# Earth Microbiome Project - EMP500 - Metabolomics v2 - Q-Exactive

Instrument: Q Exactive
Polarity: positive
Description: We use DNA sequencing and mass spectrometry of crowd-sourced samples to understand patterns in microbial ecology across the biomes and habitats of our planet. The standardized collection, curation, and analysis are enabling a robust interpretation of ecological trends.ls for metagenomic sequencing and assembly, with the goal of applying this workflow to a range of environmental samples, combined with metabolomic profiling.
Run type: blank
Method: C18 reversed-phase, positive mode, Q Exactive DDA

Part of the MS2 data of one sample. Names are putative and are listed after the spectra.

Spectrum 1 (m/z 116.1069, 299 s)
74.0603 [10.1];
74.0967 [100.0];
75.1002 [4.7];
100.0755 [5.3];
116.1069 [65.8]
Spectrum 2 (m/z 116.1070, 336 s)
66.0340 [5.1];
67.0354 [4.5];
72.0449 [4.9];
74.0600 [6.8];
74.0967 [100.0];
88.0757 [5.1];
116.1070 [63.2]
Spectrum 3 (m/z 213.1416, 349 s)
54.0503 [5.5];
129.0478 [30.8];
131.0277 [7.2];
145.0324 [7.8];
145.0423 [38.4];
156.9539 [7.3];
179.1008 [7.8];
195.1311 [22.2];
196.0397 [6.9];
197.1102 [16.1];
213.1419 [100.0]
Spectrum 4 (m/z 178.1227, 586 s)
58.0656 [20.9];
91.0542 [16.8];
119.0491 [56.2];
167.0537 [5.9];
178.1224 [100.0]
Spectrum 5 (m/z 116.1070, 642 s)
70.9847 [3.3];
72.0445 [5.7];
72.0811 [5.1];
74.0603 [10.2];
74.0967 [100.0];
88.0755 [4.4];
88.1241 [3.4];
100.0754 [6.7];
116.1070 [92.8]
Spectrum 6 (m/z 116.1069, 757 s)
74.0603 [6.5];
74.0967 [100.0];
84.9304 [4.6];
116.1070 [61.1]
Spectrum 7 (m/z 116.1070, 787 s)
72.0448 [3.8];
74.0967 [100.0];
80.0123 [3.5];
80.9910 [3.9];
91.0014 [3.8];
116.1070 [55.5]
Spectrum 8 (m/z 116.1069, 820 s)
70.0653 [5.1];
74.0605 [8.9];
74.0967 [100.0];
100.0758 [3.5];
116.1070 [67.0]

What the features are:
1 (116.1069): Composition C6H14NO+; not identified further. (p = 1.00).
Annotated peaks: 74.0603 C3H8NO+ (loss of C3H6); 74.0967 C4H12N+ (loss of C2H2O); 100.0755 C5H10NO+ (loss of CH4); 116.1069 precursor
2 (116.1070): Composition C6H14NO+; not identified further.
Annotated peaks: 72.0449 C3H6NO+ (loss of C3H8); 74.0600 C3H8NO+ (loss of C3H6); 74.0967 C4H12N+ (loss of C2H2O); 88.0757 C4H10NO+ (loss of C2H4); 116.1070 precursor
3 (213.1416): Not annotated.
4 (178.1227): Composition C11H16NO+; not identified further. Likely class: Benzene and substituted derivatives.
Annotated peaks: 58.0656 C3H8N+; 91.0542 C7H7+ (loss of C4H9NO); 119.0491 C8H7O+ (loss of C3H9N); 178.1224 precursor
Possible structures for C11H16NO [M]+ (probability): (3-formylphenyl)methyl-trimethylazanium, C[N+](C)(C)Cc1cccc(C=O)c1, p=18%; (2-formylphenyl)methyl-trimethylazanium, C[N+](C)(C)Cc1ccccc1C=O, p=18%; trimethyl(phenacyl)azanium, C[N+](C)(C)CC(=O)c1ccccc1, p=16%; (4-formylphenyl)methyl-trimethylazanium, C[N+](C)(C)Cc1ccc(C=O)cc1, p=4%; none of these, p=44%
5 (116.1070): Composition C6H14NO+; not identified further.
Annotated peaks: 72.0445 C3H6NO+ (loss of C3H8); 72.0811 C4H10N+ (loss of C2H4O); 74.0603 C3H8NO+ (loss of C3H6); 74.0967 C4H12N+ (loss of C2H2O); 88.0755 C4H10NO+ (loss of C2H4); 100.0754 C5H10NO+ (loss of CH4); 116.1070 precursor
6 (116.1069): Composition C6H14NO+; not identified further.
Annotated peaks: 74.0603 C3H8NO+ (loss of C3H6); 74.0967 C4H12N+ (loss of C2H2O); 116.1070 precursor
7 (116.1070): Composition C6H14NO+; not identified further. (p = 0.99).
Annotated peaks: 74.0967 C4H12N+ (loss of C2H2O); 116.1070 precursor
8 (116.1069): Composition C6H14NO+; not identified further. (p = 1.00).
Annotated peaks: 70.0653 C4H8N+ (loss of C2H6O); 74.0605 C3H8NO+ (loss of C3H6); 74.0967 C4H12N+ (loss of C2H2O); 116.1070 precursor
